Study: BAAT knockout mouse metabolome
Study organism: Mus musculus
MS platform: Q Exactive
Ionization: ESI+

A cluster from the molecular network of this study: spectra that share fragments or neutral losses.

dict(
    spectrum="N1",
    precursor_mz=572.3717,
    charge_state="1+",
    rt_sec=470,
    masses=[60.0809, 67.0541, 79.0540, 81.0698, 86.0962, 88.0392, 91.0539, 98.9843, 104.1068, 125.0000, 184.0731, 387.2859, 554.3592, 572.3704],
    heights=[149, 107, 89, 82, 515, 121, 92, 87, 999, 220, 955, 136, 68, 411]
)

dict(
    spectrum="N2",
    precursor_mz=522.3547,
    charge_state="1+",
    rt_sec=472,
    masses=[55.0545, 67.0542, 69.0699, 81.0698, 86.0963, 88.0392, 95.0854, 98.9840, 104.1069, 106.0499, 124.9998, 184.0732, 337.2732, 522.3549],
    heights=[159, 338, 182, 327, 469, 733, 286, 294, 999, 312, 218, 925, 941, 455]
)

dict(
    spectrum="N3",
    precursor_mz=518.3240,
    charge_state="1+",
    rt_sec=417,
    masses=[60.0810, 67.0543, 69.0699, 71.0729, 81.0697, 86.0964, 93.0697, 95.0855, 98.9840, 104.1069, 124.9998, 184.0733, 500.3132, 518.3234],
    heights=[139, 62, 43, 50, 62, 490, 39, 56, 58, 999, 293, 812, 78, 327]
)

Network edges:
N1 vs N3: delta m/z 54.0477, +C4H6
N1 vs N2: delta m/z 50.0170, +C4H2

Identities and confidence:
N3: lysophosphatidylcholine; LPC 18:3; C26H48NO7P; [M+H]+.
N1: Level 3: LPC 22:4 | C30H54NO7P | [M+H]+.
N2: LPC 18:1, C26H52NO7P, [M+H]+; lysophosphatidylcholine by its class-specific fragments. Double-bond position and branching are not determined.
